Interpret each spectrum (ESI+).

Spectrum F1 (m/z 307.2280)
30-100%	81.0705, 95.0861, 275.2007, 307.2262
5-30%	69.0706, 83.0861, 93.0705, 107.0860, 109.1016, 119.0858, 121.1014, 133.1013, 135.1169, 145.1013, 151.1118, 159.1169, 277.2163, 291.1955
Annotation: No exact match. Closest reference: FA 18:3;O2 ([M+H-H2O]+ 293.2111), shifted by +14.0157 (+CH2). 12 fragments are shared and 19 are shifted. That gives C19H31O3+. The formula is firmer than the structure. It comes off at 10.3 min.
Peak formulas, by exact mass: m/z 69.0706 C5H9+ | m/z 81.0705 C6H9+ | m/z 83.0861 C6H11+ | m/z 93.0705 C7H9+ | m/z 95.0861 C7H11+ | m/z 107.0860 C8H11+ | m/z 109.1016 C8H13+ (loss of C11H18O3) | m/z 119.0858 C9H11+ (loss of C10H20O3) | m/z 121.1014 C9H13+ (loss of C10H18O3) | m/z 133.1013 C10H13+ (loss of C9H18O3) | m/z 135.1169 C10H15+ (loss of C9H16O3) | m/z 145.1013 C11H13+ (loss of C8H18O3) | m/z 151.1118 C10H15O+ (loss of C9H16O2) | m/z 159.1169 C12H15+ (loss of C7H16O3) | m/z 275.2007 C18H27O2+ (loss of CH4O) | m/z 307.2262 C19H31O3+ precursor

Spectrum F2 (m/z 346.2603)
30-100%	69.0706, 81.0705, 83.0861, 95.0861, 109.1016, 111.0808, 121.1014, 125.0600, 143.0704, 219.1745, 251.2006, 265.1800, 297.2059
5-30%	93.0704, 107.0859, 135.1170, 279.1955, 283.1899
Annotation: C18H36NO5+; most likely C18H32O5 as [M+NH4]+. No structure assigned. (p = 0.93). It comes off at 10.3 min.
Peak formulas, by exact mass: m/z 69.0706 C5H9+ | m/z 81.0705 C6H9+ | m/z 83.0861 C6H11+ | m/z 93.0704 C7H9+ | m/z 95.0861 C7H11+ | m/z 107.0859 C8H11+ | m/z 109.1016 C8H13+ | m/z 111.0808 C7H11O+ | m/z 121.1014 C9H13+ | m/z 125.0600 C7H9O2+ | m/z 135.1170 C10H15+ | m/z 143.0704 C7H11O3+ | m/z 219.1745 C15H23O+ (loss of C3H13NO4) | m/z 251.2006 C16H27O2+ (loss of C2H9NO3) | m/z 265.1800 C16H25O3+ (loss of C2H11NO2) | m/z 279.1955 C17H27O3+ (loss of CH9NO2) | m/z 283.1899 C16H27O4+ (loss of C2H9NO) | m/z 297.2059 C17H29O4+ (loss of CH7NO)

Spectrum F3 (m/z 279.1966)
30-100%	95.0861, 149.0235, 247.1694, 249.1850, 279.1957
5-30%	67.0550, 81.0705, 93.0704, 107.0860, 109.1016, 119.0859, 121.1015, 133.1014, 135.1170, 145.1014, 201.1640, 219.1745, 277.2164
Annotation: Ion formula C17H27O3+; adduct and structure open. (p = 1.00). It comes off at 10.4 min.
Peak formulas, by exact mass: m/z 67.0550 C5H7+ | m/z 81.0705 C6H9+ (loss of C11H18O3) | m/z 93.0704 C7H9+ (loss of C10H18O3) | m/z 95.0861 C7H11+ (loss of C10H16O3) | m/z 107.0860 C8H11+ (loss of C9H16O3) | m/z 109.1016 C8H13+ (loss of C9H14O3) | m/z 119.0859 C9H11+ (loss of C8H16O3) | m/z 121.1015 C9H13+ (loss of C8H14O3) | m/z 133.1014 C10H13+ (loss of C7H14O3) | m/z 135.1170 C10H15+ (loss of C7H12O3) | m/z 145.1014 C11H13+ (loss of C6H14O3) | m/z 201.1640 C15H21+ (loss of C2H6O3) | m/z 219.1745 C15H23O+ (loss of C2H4O2) | m/z 247.1694 C16H23O2+ (loss of CH4O) | m/z 249.1850 C16H25O2+ (loss of CH2O) | m/z 279.1957 C17H27O3+ precursor

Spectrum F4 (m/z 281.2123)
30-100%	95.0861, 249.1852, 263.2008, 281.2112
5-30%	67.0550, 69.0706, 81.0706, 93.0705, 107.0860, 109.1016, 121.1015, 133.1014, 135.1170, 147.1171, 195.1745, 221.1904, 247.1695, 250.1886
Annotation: Ion formula C17H29O3+; adduct and structure open. (p = 1.00). It comes off at 10.4 min.
Peak formulas, by exact mass: m/z 67.0550 C5H7+ | m/z 69.0706 C5H9+ | m/z 81.0706 C6H9+ | m/z 93.0705 C7H9+ (loss of C10H20O3) | m/z 95.0861 C7H11+ (loss of C10H18O3) | m/z 107.0860 C8H11+ (loss of C9H18O3) | m/z 109.1016 C8H13+ (loss of C9H16O3) | m/z 121.1015 C9H13+ (loss of C8H16O3) | m/z 133.1014 C10H13+ (loss of C7H16O3) | m/z 135.1170 C10H15+ (loss of C7H14O3) | m/z 147.1171 C11H15+ (loss of C6H14O3) | m/z 195.1745 C13H23O+ (loss of C4H6O2) | m/z 221.1904 C15H25O+ (loss of C2H4O2) | m/z 247.1695 C16H23O2+ (loss of CH6O) | m/z 249.1852 C16H25O2+ (loss of CH4O) | m/z 263.2008 C17H27O2+ (loss of H2O) | m/z 281.2112 C17H29O3+ precursor

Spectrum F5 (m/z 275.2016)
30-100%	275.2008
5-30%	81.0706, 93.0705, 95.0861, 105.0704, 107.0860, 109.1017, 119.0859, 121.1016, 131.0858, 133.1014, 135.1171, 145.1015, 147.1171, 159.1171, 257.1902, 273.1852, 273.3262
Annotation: Ion formula C18H27O2+; adduct and structure open. Class: Fatty Acyls. (p = 1.00). It comes off at 10.4 min.
Peak formulas, by exact mass: m/z 81.0706 C6H9+ (loss of C12H18O2) | m/z 93.0705 C7H9+ (loss of C11H18O2) | m/z 95.0861 C7H11+ (loss of C11H16O2) | m/z 105.0704 C8H9+ (loss of C10H18O2) | m/z 107.0860 C8H11+ (loss of C10H16O2) | m/z 109.1017 C8H13+ (loss of C10H14O2) | m/z 119.0859 C9H11+ (loss of C9H16O2) | m/z 121.1016 C9H13+ (loss of C9H14O2) | m/z 131.0858 C10H11+ (loss of C8H16O2) | m/z 133.1014 C10H13+ (loss of C8H14O2) | m/z 135.1171 C10H15+ (loss of C8H12O2) | m/z 145.1015 C11H13+ (loss of C7H14O2) | m/z 147.1171 C11H15+ (loss of C7H12O2) | m/z 159.1171 C12H15+ (loss of C6H12O2) | m/z 257.1902 C18H25O+ (loss of H2O) | m/z 275.2008 C18H27O2+ precursor

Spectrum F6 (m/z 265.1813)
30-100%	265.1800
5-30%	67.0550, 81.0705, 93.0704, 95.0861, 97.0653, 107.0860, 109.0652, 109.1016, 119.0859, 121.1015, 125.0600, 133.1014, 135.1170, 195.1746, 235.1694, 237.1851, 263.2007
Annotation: Ion formula C16H25O3+; adduct and structure open. (p = 1.00). It comes off at 10.4 min.
Peak formulas, by exact mass: m/z 67.0550 C5H7+ (loss of C11H18O3) | m/z 81.0705 C6H9+ (loss of C10H16O3) | m/z 93.0704 C7H9+ (loss of C9H16O3) | m/z 95.0861 C7H11+ (loss of C9H14O3) | m/z 97.0653 C6H9O+ (loss of C10H16O2) | m/z 107.0860 C8H11+ (loss of C8H14O3) | m/z 109.0652 C7H9O+ (loss of C9H16O2) | m/z 109.1016 C8H13+ (loss of C8H12O3) | m/z 119.0859 C9H11+ (loss of C7H14O3) | m/z 121.1015 C9H13+ (loss of C7H12O3) | m/z 125.0600 C7H9O2+ (loss of C9H16O) | m/z 133.1014 C10H13+ (loss of C6H12O3) | m/z 135.1170 C10H15+ (loss of C6H10O3) | m/z 195.1746 C13H23O+ (loss of C3H2O2) | m/z 235.1694 C15H23O2+ (loss of CH2O) | m/z 237.1851 C15H25O2+ (loss of CO) | m/z 265.1800 C16H25O3+ precursor

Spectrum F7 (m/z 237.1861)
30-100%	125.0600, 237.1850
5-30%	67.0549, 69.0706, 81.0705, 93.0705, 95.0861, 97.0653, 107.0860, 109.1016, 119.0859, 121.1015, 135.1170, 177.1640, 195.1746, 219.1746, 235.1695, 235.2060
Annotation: Ion formula C15H25O2+; adduct and structure open. (p = 1.00). It comes off at 10.4 min.
Peak formulas, by exact mass: m/z 67.0549 C5H7+ (loss of C10H18O2) | m/z 69.0706 C5H9+ (loss of C10H16O2) | m/z 81.0705 C6H9+ (loss of C9H16O2) | m/z 93.0705 C7H9+ (loss of C8H16O2) | m/z 95.0861 C7H11+ (loss of C8H14O2) | m/z 97.0653 C6H9O+ (loss of C9H16O) | m/z 107.0860 C8H11+ (loss of C7H14O2) | m/z 109.1016 C8H13+ (loss of C7H12O2) | m/z 119.0859 C9H11+ (loss of C6H14O2) | m/z 121.1015 C9H13+ (loss of C6H12O2) | m/z 125.0600 C7H9O2+ (loss of C8H16) | m/z 135.1170 C10H15+ (loss of C5H10O2) | m/z 177.1640 C13H21+ (loss of C2H4O2) | m/z 195.1746 C13H23O+ (loss of C2H2O) | m/z 219.1746 C15H23O+ (loss of H2O) | m/z 237.1850 C15H25O2+ precursor

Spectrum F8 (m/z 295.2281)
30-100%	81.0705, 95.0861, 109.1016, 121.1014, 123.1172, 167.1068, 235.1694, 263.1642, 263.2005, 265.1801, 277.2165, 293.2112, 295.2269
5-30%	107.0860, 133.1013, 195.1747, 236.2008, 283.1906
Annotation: Ion formula C18H31O3+; adduct and structure open. (p = 1.00). It comes off at 10.4 min.
Peak formulas, by exact mass: m/z 81.0705 C6H9+ | m/z 95.0861 C7H11+ | m/z 107.0860 C8H11+ (loss of C10H20O3) | m/z 109.1016 C8H13+ (loss of C10H18O3) | m/z 121.1014 C9H13+ (loss of C9H18O3) | m/z 123.1172 C9H15+ (loss of C9H16O3) | m/z 133.1013 C10H13+ (loss of C8H18O3) | m/z 167.1068 C10H15O2+ (loss of C8H16O) | m/z 195.1747 C13H23O+ (loss of C5H8O2) | m/z 235.1694 C15H23O2+ (loss of C3H8O) | m/z 263.2005 C17H27O2+ (loss of CH4O) | m/z 265.1801 C16H25O3+ (loss of C2H6) | m/z 277.2165 C18H29O2+ (loss of H2O) | m/z 295.2269 C18H31O3+ precursor

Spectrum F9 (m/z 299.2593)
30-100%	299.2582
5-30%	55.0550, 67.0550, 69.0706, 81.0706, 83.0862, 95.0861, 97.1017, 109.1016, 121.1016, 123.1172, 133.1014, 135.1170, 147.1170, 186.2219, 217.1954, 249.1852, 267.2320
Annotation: Ion formula C18H35O3+; adduct and structure open. (p = 1.00). It comes off at 10.4 min.
Peak formulas, by exact mass: m/z 55.0550 C4H7+ | m/z 67.0550 C5H7+ | m/z 69.0706 C5H9+ | m/z 81.0706 C6H9+ | m/z 83.0862 C6H11+ | m/z 95.0861 C7H11+ | m/z 97.1017 C7H13+ | m/z 109.1016 C8H13+ (loss of C10H22O3) | m/z 121.1016 C9H13+ (loss of C9H22O3) | m/z 123.1172 C9H15+ (loss of C9H20O3) | m/z 133.1014 C10H13+ (loss of C8H22O3) | m/z 135.1170 C10H15+ (loss of C8H20O3) | m/z 147.1170 C11H15+ (loss of C7H20O3) | m/z 217.1954 C16H25+ (loss of C2H10O3) | m/z 267.2320 C17H31O2+ (loss of CH4O) | m/z 299.2582 C18H35O3+ precursor

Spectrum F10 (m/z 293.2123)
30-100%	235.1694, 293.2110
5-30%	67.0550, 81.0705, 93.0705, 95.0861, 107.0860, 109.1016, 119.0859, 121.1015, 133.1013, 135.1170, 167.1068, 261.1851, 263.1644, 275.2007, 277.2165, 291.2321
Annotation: Ion formula C18H29O3+; adduct and structure open. (p = 1.00). It comes off at 10.4 min.
Peak formulas, by exact mass: m/z 67.0550 C5H7+ | m/z 81.0705 C6H9+ | m/z 93.0705 C7H9+ | m/z 95.0861 C7H11+ (loss of C11H18O3) | m/z 107.0860 C8H11+ (loss of C10H18O3) | m/z 109.1016 C8H13+ (loss of C10H16O3) | m/z 119.0859 C9H11+ (loss of C9H18O3) | m/z 121.1015 C9H13+ (loss of C9H16O3) | m/z 133.1013 C10H13+ (loss of C8H16O3) | m/z 135.1170 C10H15+ (loss of C8H14O3) | m/z 167.1068 C10H15O2+ (loss of C8H14O) | m/z 235.1694 C15H23O2+ (loss of C3H6O) | m/z 261.1851 C17H25O2+ (loss of CH4O) | m/z 263.1644 C16H23O3+ (loss of C2H6) | m/z 275.2007 C18H27O2+ (loss of H2O) | m/z 293.2110 C18H29O3+ precursor

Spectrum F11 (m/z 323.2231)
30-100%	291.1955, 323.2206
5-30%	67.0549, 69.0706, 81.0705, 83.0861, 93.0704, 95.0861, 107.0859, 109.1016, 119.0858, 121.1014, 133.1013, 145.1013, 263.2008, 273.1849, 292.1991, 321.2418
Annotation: Ion formula C19H31O4+; adduct and structure open. (p = 1.00). It comes off at 10.4 min.
Peak formulas, by exact mass: m/z 67.0549 C5H7+ | m/z 69.0706 C5H9+ | m/z 81.0705 C6H9+ | m/z 83.0861 C6H11+ | m/z 93.0704 C7H9+ | m/z 95.0861 C7H11+ | m/z 107.0859 C8H11+ | m/z 109.1016 C8H13+ | m/z 119.0858 C9H11+ | m/z 121.1014 C9H13+ | m/z 133.1013 C10H13+ (loss of C9H18O4) | m/z 145.1013 C11H13+ (loss of C8H18O4) | m/z 263.2008 C17H27O2+ (loss of C2H4O2) | m/z 273.1849 C18H25O2+ (loss of CH6O2) | m/z 291.1955 C18H27O3+ (loss of CH4O) | m/z 323.2206 C19H31O4+ precursor

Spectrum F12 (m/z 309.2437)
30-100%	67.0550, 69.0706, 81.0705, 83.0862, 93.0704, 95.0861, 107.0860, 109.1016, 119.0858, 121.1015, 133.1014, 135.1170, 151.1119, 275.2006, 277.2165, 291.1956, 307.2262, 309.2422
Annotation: C19H33O3+; most likely C19H32O3 as [M+H]+. No structure assigned. (p = 0.82). It comes off at 10.4 min.
Structure candidates for C19H32O3 [M+H]+, most likely first: 0.06 9-methoxyoctadeca-10,12,15-trienoic acid, CCC=CCC=CC=CC(CCCCCCCC(=O)O)OC | 0.03 methyl 9-methoxyheptadeca-10,12,15-trienoate, CC=CCC=CC=CC(CCCCCCCC(=O)OC)OC | 0.91 none of these
Peak formulas, by exact mass: m/z 67.0550 C5H7+ | m/z 69.0706 C5H9+ | m/z 81.0705 C6H9+ | m/z 83.0862 C6H11+ | m/z 93.0704 C7H9+ | m/z 95.0861 C7H11+ | m/z 107.0860 C8H11+ | m/z 109.1016 C8H13+ | m/z 119.0858 C9H11+ (loss of C10H22O3) | m/z 121.1015 C9H13+ (loss of C10H20O3) | m/z 133.1014 C10H13+ (loss of C9H20O3) | m/z 135.1170 C10H15+ (loss of C9H18O3) | m/z 151.1119 C10H15O+ (loss of C9H18O2) | m/z 275.2006 C18H27O2+ (loss of CH6O) | m/z 277.2165 C18H29O2+ (loss of CH4O) | m/z 309.2422 C19H33O3+ precursor

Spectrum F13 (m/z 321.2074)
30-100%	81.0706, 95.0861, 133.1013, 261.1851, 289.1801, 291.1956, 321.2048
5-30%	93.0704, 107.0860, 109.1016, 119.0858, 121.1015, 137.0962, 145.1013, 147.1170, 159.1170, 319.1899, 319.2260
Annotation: Ion formula C19H29O4+; adduct and structure open. (p = 1.00). It comes off at 10.4 min.
Peak formulas, by exact mass: m/z 81.0706 C6H9+ | m/z 93.0704 C7H9+ | m/z 95.0861 C7H11+ | m/z 107.0860 C8H11+ | m/z 109.1016 C8H13+ | m/z 119.0858 C9H11+ | m/z 121.1015 C9H13+ | m/z 133.1013 C10H13+ (loss of C9H16O4) | m/z 137.0962 C9H13O+ (loss of C10H16O3) | m/z 145.1013 C11H13+ (loss of C8H16O4) | m/z 147.1170 C11H15+ (loss of C8H14O4) | m/z 159.1170 C12H15+ (loss of C7H14O4) | m/z 261.1851 C17H25O2+ (loss of C2H4O2) | m/z 289.1801 C18H25O3+ (loss of CH4O) | m/z 291.1956 C18H27O3+ (loss of CH2O) | m/z 321.2048 C19H29O4+ precursor

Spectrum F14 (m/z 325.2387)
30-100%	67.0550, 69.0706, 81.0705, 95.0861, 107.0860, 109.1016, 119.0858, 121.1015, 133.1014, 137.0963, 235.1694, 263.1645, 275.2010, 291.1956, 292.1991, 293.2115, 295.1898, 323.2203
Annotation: C19H33O4+; most likely C19H32O4 as [M+H]+. No structure assigned. (p = 0.90). It comes off at 10.4 min.
Peak formulas, by exact mass: m/z 67.0550 C5H7+ | m/z 69.0706 C5H9+ | m/z 81.0705 C6H9+ | m/z 95.0861 C7H11+ | m/z 107.0860 C8H11+ | m/z 109.1016 C8H13+ | m/z 119.0858 C9H11+ | m/z 121.1015 C9H13+ | m/z 133.1014 C10H13+ (loss of C9H20O4) | m/z 137.0963 C9H13O+ (loss of C10H20O3) | m/z 235.1694 C15H23O2+ (loss of C4H10O2) | m/z 263.1645 C16H23O3+ (loss of C3H10O) | m/z 275.2010 C18H27O2+ (loss of CH6O2) | m/z 291.1956 C18H27O3+ (loss of CH6O) | m/z 293.2115 C18H29O3+ (loss of CH4O) | m/z 295.1898 C17H27O4+ (loss of C2H6)

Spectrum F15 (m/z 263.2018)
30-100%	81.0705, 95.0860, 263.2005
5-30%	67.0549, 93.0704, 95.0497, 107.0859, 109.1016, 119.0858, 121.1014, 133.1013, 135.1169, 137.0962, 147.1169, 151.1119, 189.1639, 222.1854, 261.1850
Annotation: Ion formula C17H27O2+; adduct and structure open. (p = 1.00). It comes off at 10.4 min.
Peak formulas, by exact mass: m/z 67.0549 C5H7+ (loss of C12H20O2) | m/z 81.0705 C6H9+ (loss of C11H18O2) | m/z 93.0704 C7H9+ (loss of C10H18O2) | m/z 95.0497 C6H7O+ (loss of C11H20O) | m/z 95.0860 C7H11+ (loss of C10H16O2) | m/z 107.0859 C8H11+ (loss of C9H16O2) | m/z 109.1016 C8H13+ (loss of C9H14O2) | m/z 119.0858 C9H11+ (loss of C8H16O2) | m/z 121.1014 C9H13+ (loss of C8H14O2) | m/z 133.1013 C10H13+ (loss of C7H14O2) | m/z 135.1169 C10H15+ (loss of C7H12O2) | m/z 137.0962 C9H13O+ (loss of C8H14O) | m/z 147.1169 C11H15+ (loss of C6H12O2) | m/z 151.1119 C10H15O+ (loss of C7H12O) | m/z 189.1639 C14H21+ (loss of C3H6O2) | m/z 263.2005 C17H27O2+ precursor

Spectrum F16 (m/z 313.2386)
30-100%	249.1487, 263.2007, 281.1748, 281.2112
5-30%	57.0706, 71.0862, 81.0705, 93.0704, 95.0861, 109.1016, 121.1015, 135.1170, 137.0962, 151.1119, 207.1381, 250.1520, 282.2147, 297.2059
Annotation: Ion formula C18H33O4+; adduct and structure open. (p = 1.00). It comes off at 10.4 min.
Peak formulas, by exact mass: m/z 57.0706 C4H9+ | m/z 71.0862 C5H11+ | m/z 81.0705 C6H9+ | m/z 93.0704 C7H9+ | m/z 95.0861 C7H11+ | m/z 109.1016 C8H13+ | m/z 121.1015 C9H13+ (loss of C9H20O4) | m/z 135.1170 C10H15+ (loss of C8H18O4) | m/z 137.0962 C9H13O+ (loss of C9H20O3) | m/z 151.1119 C10H15O+ (loss of C8H18O3) | m/z 263.2007 C17H27O2+ (loss of CH6O2) | m/z 281.2112 C17H29O3+ (loss of CH4O) | m/z 297.2059 C17H29O4+ (loss of CH4)

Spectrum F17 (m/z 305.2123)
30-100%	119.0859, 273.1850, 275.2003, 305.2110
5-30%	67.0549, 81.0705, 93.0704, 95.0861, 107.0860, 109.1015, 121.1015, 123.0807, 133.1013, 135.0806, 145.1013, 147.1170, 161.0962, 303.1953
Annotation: Ion formula C19H29O3+; adduct and structure open. (p = 1.00). It comes off at 10.4 min.
Peak formulas, by exact mass: m/z 67.0549 C5H7+ | m/z 81.0705 C6H9+ | m/z 93.0704 C7H9+ | m/z 95.0861 C7H11+ | m/z 107.0860 C8H11+ (loss of C11H18O3) | m/z 109.1015 C8H13+ (loss of C11H16O3) | m/z 119.0859 C9H11+ (loss of C10H18O3) | m/z 121.1015 C9H13+ (loss of C10H16O3) | m/z 123.0807 C8H11O+ (loss of C11H18O2) | m/z 133.1013 C10H13+ (loss of C9H16O3) | m/z 135.0806 C9H11O+ (loss of C10H18O2) | m/z 145.1013 C11H13+ (loss of C8H16O3) | m/z 147.1170 C11H15+ (loss of C8H14O3) | m/z 161.0962 C11H13O+ (loss of C8H16O2) | m/z 273.1850 C18H25O2+ (loss of CH4O) | m/z 275.2003 C18H27O2+ (loss of CH2O) | m/z 305.2110 C19H29O3+ precursor

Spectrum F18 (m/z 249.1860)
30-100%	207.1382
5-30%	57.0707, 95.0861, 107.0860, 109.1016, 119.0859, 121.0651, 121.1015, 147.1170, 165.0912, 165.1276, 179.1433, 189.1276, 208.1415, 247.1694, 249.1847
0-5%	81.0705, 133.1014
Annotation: Ion formula C16H25O2+; adduct and structure open. (p = 1.00). It comes off at 10.4 min.
Peak formulas, by exact mass: m/z 57.0707 C4H9+ (loss of C12H16O2) | m/z 81.0705 C6H9+ (loss of C10H16O2) | m/z 95.0861 C7H11+ (loss of C9H14O2) | m/z 107.0860 C8H11+ (loss of C8H14O2) | m/z 109.1016 C8H13+ (loss of C8H12O2) | m/z 119.0859 C9H11+ (loss of C7H14O2) | m/z 121.0651 C8H9O+ (loss of C8H16O) | m/z 121.1015 C9H13+ (loss of C7H12O2) | m/z 133.1014 C10H13+ (loss of C6H12O2) | m/z 147.1170 C11H15+ (loss of C5H10O2) | m/z 165.0912 C10H13O2+ (loss of C6H12) | m/z 165.1276 C11H17O+ (loss of C5H8O) | m/z 179.1433 C12H19O+ (loss of C4H6O) | m/z 189.1276 C13H17O+ (loss of C3H8O) | m/z 207.1382 C13H19O2+ (loss of C3H6) | m/z 249.1847 C16H25O2+ precursor

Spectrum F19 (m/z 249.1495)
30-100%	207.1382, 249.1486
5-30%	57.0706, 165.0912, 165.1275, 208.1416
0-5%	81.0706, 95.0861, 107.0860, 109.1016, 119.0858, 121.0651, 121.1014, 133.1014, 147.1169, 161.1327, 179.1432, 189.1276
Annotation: Ion formula C15H21O3+; adduct and structure open. (p = 1.00). It comes off at 10.4 min.
Peak formulas, by exact mass: m/z 57.0706 C4H9+ (loss of C11H12O3) | m/z 81.0706 C6H9+ (loss of C9H12O3) | m/z 95.0861 C7H11+ (loss of C8H10O3) | m/z 107.0860 C8H11+ (loss of C7H10O3) | m/z 109.1016 C8H13+ (loss of C7H8O3) | m/z 119.0858 C9H11+ (loss of C6H10O3) | m/z 121.0651 C8H9O+ (loss of C7H12O2) | m/z 121.1014 C9H13+ (loss of C6H8O3) | m/z 133.1014 C10H13+ (loss of C5H8O3) | m/z 147.1169 C11H15+ (loss of C4H6O3) | m/z 161.1327 C12H17+ (loss of C3H4O3) | m/z 165.0912 C10H13O2+ (loss of C5H8O) | m/z 165.1275 C11H17O+ (loss of C4H4O2) | m/z 179.1432 C12H19O+ (loss of C3H2O2) | m/z 189.1276 C13H17O+ (loss of C2H4O2) | m/z 207.1382 C13H19O2+ (loss of C2H2O) | m/z 249.1486 C15H21O3+ precursor

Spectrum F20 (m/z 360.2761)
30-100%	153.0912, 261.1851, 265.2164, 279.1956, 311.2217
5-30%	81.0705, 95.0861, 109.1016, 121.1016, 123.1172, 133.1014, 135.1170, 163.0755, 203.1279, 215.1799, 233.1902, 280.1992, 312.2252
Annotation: Ion formula C19H38NO5+; adduct and structure open. (p = 1.00). It comes off at 10.4 min.
Peak formulas, by exact mass: m/z 81.0705 C6H9+ | m/z 95.0861 C7H11+ | m/z 109.1016 C8H13+ | m/z 121.1016 C9H13+ | m/z 123.1172 C9H15+ | m/z 133.1014 C10H13+ | m/z 135.1170 C10H15+ | m/z 153.0912 C9H13O2+ | m/z 163.0755 C10H11O2+ (loss of C9H27NO3) | m/z 203.1279 C10H19O4+ (loss of C9H19NO) | m/z 215.1799 C16H23+ (loss of C3H15NO5) | m/z 233.1902 C16H25O+ (loss of C3H13NO4) | m/z 261.1851 C17H25O2+ (loss of C2H13NO3) | m/z 265.2164 C17H29O2+ (loss of C2H9NO3) | m/z 279.1956 C17H27O3+ (loss of C2H11NO2) | m/z 311.2217 C18H31O4+ (loss of CH7NO)

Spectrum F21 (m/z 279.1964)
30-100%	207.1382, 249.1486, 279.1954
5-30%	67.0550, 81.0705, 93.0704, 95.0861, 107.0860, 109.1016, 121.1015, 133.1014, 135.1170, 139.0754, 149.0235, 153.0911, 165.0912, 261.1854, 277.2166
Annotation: Ion formula C17H27O3+; adduct and structure open. (p = 0.99). It comes off at 10.5 min.
Peak formulas, by exact mass: m/z 67.0550 C5H7+ | m/z 81.0705 C6H9+ (loss of C11H18O3) | m/z 93.0704 C7H9+ (loss of C10H18O3) | m/z 95.0861 C7H11+ (loss of C10H16O3) | m/z 107.0860 C8H11+ (loss of C9H16O3) | m/z 109.1016 C8H13+ (loss of C9H14O3) | m/z 121.1015 C9H13+ (loss of C8H14O3) | m/z 133.1014 C10H13+ (loss of C7H14O3) | m/z 135.1170 C10H15+ (loss of C7H12O3) | m/z 139.0754 C8H11O2+ (loss of C9H16O) | m/z 153.0911 C9H13O2+ (loss of C8H14O) | m/z 165.0912 C10H13O2+ (loss of C7H14O) | m/z 207.1382 C13H19O2+ (loss of C4H8O) | m/z 249.1486 C15H21O3+ (loss of C2H6) | m/z 261.1854 C17H25O2+ (loss of H2O) | m/z 279.1954 C17H27O3+ precursor

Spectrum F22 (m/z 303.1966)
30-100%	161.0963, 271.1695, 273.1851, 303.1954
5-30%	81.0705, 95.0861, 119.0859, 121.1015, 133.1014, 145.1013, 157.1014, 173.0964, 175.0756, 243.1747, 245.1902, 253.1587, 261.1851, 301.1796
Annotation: Ion formula C19H27O3+; adduct and structure open. (p = 1.00). It comes off at 10.5 min.
Peak formulas, by exact mass: m/z 81.0705 C6H9+ | m/z 95.0861 C7H11+ | m/z 119.0859 C9H11+ (loss of C10H16O3) | m/z 121.1015 C9H13+ (loss of C10H14O3) | m/z 133.1014 C10H13+ (loss of C9H14O3) | m/z 145.1013 C11H13+ (loss of C8H14O3) | m/z 157.1014 C12H13+ (loss of C7H14O3) | m/z 161.0963 C11H13O+ (loss of C8H14O2) | m/z 173.0964 C12H13O+ (loss of C7H14O2) | m/z 175.0756 C11H11O2+ (loss of C8H16O) | m/z 243.1747 C17H23O+ (loss of C2H4O2) | m/z 245.1902 C17H25O+ (loss of C2H2O2) | m/z 253.1587 C18H21O+ (loss of CH6O2) | m/z 261.1851 C17H25O2+ (loss of C2H2O) | m/z 271.1695 C18H23O2+ (loss of CH4O) | m/z 273.1851 C18H25O2+ (loss of CH2O) | m/z 303.1954 C19H27O3+ precursor

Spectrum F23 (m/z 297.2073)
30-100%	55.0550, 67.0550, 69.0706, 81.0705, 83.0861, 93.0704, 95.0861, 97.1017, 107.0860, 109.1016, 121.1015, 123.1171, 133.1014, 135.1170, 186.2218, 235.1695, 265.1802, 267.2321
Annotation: Ion formula C17H29O4+; adduct and structure open. (p = 0.93). It comes off at 10.5 min.
Peak formulas, by exact mass: m/z 55.0550 C4H7+ | m/z 67.0550 C5H7+ | m/z 69.0706 C5H9+ | m/z 81.0705 C6H9+ | m/z 83.0861 C6H11+ | m/z 93.0704 C7H9+ | m/z 95.0861 C7H11+ | m/z 97.1017 C7H13+ | m/z 107.0860 C8H11+ (loss of C9H18O4) | m/z 109.1016 C8H13+ (loss of C9H16O4) | m/z 121.1015 C9H13+ (loss of C8H16O4) | m/z 123.1171 C9H15+ (loss of C8H14O4) | m/z 133.1014 C10H13+ (loss of C7H16O4) | m/z 135.1170 C10H15+ (loss of C7H14O4) | m/z 235.1695 C15H23O2+ (loss of C2H6O2) | m/z 265.1802 C16H25O3+ (loss of CH4O)

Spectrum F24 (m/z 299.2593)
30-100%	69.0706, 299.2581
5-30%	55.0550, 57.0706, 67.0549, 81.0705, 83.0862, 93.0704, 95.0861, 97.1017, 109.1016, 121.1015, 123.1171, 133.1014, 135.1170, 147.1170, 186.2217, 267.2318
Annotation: Ion formula C18H35O3+; adduct and structure open. (p = 1.00). It comes off at 10.5 min.
Peak formulas, by exact mass: m/z 55.0550 C4H7+ | m/z 57.0706 C4H9+ | m/z 67.0549 C5H7+ | m/z 69.0706 C5H9+ | m/z 81.0705 C6H9+ | m/z 83.0862 C6H11+ | m/z 93.0704 C7H9+ | m/z 95.0861 C7H11+ | m/z 97.1017 C7H13+ | m/z 109.1016 C8H13+ (loss of C10H22O3) | m/z 121.1015 C9H13+ (loss of C9H22O3) | m/z 123.1171 C9H15+ (loss of C9H20O3) | m/z 133.1014 C10H13+ (loss of C8H22O3) | m/z 135.1170 C10H15+ (loss of C8H20O3) | m/z 147.1170 C11H15+ (loss of C7H20O3) | m/z 267.2318 C17H31O2+ (loss of CH4O) | m/z 299.2581 C18H35O3+ precursor

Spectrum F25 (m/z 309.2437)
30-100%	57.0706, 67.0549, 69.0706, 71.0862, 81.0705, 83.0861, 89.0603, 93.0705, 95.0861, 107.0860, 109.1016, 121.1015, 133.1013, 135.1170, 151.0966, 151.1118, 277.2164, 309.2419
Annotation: Ion formula C19H33O3+; adduct and structure open. (p = 1.00). It comes off at 10.5 min.
Peak formulas, by exact mass: m/z 57.0706 C4H9+ | m/z 67.0549 C5H7+ | m/z 69.0706 C5H9+ | m/z 71.0862 C5H11+ | m/z 81.0705 C6H9+ | m/z 83.0861 C6H11+ | m/z 93.0705 C7H9+ | m/z 95.0861 C7H11+ | m/z 107.0860 C8H11+ | m/z 109.1016 C8H13+ | m/z 121.1015 C9H13+ (loss of C10H20O3) | m/z 133.1013 C10H13+ (loss of C9H20O3) | m/z 135.1170 C10H15+ (loss of C9H18O3) | m/z 151.1118 C10H15O+ (loss of C9H18O2) | m/z 277.2164 C18H29O2+ (loss of CH4O) | m/z 309.2419 C19H33O3+ precursor

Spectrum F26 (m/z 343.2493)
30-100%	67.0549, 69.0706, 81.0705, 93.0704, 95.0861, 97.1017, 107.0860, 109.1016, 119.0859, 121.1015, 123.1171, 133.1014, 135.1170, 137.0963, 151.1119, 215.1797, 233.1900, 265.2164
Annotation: C19H35O5+; most likely C19H34O5 as [M+H]+. No structure assigned. Class: Fatty Acyls. (p = 0.92). It comes off at 10.5 min.
Peak formulas, by exact mass: m/z 67.0549 C5H7+ | m/z 69.0706 C5H9+ | m/z 81.0705 C6H9+ | m/z 93.0704 C7H9+ | m/z 95.0861 C7H11+ | m/z 97.1017 C7H13+ | m/z 107.0860 C8H11+ | m/z 109.1016 C8H13+ | m/z 119.0859 C9H11+ | m/z 121.1015 C9H13+ | m/z 123.1171 C9H15+ | m/z 133.1014 C10H13+ | m/z 135.1170 C10H15+ | m/z 137.0963 C9H13O+ | m/z 151.1119 C10H15O+ (loss of C9H20O4) | m/z 215.1797 C16H23+ (loss of C3H12O5) | m/z 233.1900 C16H25O+ (loss of C3H10O4) | m/z 265.2164 C17H29O2+ (loss of C2H6O3)

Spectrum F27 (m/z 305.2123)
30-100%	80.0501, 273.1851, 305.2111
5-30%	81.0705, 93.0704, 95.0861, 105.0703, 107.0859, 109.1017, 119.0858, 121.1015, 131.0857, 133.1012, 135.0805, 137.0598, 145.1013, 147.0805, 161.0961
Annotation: Ion formula C19H29O3+; adduct and structure open. (p = 1.00). It comes off at 10.5 min.
Peak formulas, by exact mass: m/z 81.0705 C6H9+ | m/z 93.0704 C7H9+ | m/z 95.0861 C7H11+ | m/z 105.0703 C8H9+ | m/z 107.0859 C8H11+ (loss of C11H18O3) | m/z 109.1017 C8H13+ (loss of C11H16O3) | m/z 119.0858 C9H11+ (loss of C10H18O3) | m/z 121.1015 C9H13+ (loss of C10H16O3) | m/z 131.0857 C10H11+ (loss of C9H18O3) | m/z 133.1012 C10H13+ (loss of C9H16O3) | m/z 135.0805 C9H11O+ (loss of C10H18O2) | m/z 137.0598 C8H9O2+ (loss of C11H20O) | m/z 145.1013 C11H13+ (loss of C8H16O3) | m/z 147.0805 C10H11O+ (loss of C9H18O2) | m/z 161.0961 C11H13O+ (loss of C8H16O2) | m/z 273.1851 C18H25O2+ (loss of CH4O) | m/z 305.2111 C19H29O3+ precursor

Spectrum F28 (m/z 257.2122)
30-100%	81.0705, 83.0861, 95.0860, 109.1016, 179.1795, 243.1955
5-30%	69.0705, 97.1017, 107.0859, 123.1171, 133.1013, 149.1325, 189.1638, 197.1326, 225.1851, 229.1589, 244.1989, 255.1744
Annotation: C15H29O3+; most likely C15H28O3 as [M+H]+. No structure assigned. (p = 0.94). It comes off at 10.5 min.
Peak formulas, by exact mass: m/z 69.0705 C5H9+ (loss of C10H20O3) | m/z 81.0705 C6H9+ (loss of C9H20O3) | m/z 83.0861 C6H11+ (loss of C9H18O3) | m/z 95.0860 C7H11+ (loss of C8H18O3) | m/z 97.1017 C7H13+ (loss of C8H16O3) | m/z 107.0859 C8H11+ (loss of C7H18O3) | m/z 109.1016 C8H13+ (loss of C7H16O3) | m/z 123.1171 C9H15+ (loss of C6H14O3) | m/z 133.1013 C10H13+ (loss of C5H16O3) | m/z 179.1795 C13H23+ (loss of C2H6O3) | m/z 189.1638 C14H21+ (loss of CH8O3) | m/z 225.1851 C14H25O2+ (loss of CH4O) | m/z 243.1955 C14H27O3+ (loss of CH2)

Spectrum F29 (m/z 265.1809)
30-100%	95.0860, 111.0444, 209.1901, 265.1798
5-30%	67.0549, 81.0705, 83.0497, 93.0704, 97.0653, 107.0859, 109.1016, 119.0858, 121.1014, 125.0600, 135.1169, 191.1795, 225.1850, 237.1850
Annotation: Ion formula C16H25O3+; adduct and structure open. (p = 0.99). It comes off at 10.5 min.
Peak formulas, by exact mass: m/z 67.0549 C5H7+ (loss of C11H18O3) | m/z 81.0705 C6H9+ (loss of C10H16O3) | m/z 83.0497 C5H7O+ (loss of C11H18O2) | m/z 93.0704 C7H9+ (loss of C9H16O3) | m/z 95.0860 C7H11+ (loss of C9H14O3) | m/z 97.0653 C6H9O+ (loss of C10H16O2) | m/z 107.0859 C8H11+ (loss of C8H14O3) | m/z 109.1016 C8H13+ (loss of C8H12O3) | m/z 111.0444 C6H7O2+ (loss of C10H18O) | m/z 119.0858 C9H11+ (loss of C7H14O3) | m/z 121.1014 C9H13+ (loss of C7H12O3) | m/z 125.0600 C7H9O2+ (loss of C9H16O) | m/z 135.1169 C10H15+ (loss of C6H10O3) | m/z 191.1795 C14H23+ (loss of C2H2O3) | m/z 209.1901 C14H25O+ (loss of C2O2) | m/z 237.1850 C15H25O2+ (loss of CO) | m/z 265.1798 C16H25O3+ precursor

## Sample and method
Listed for the study as a whole: Synechococcus, environmental samples
Mass spectrometer: Q Exactive HF-X
Preparation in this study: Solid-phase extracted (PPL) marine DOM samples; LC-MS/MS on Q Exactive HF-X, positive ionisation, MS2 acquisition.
Method: positive mode, MS2, Q Exactive HF-X
Project: DOM Interlab-LCMS 2021 - lab 18
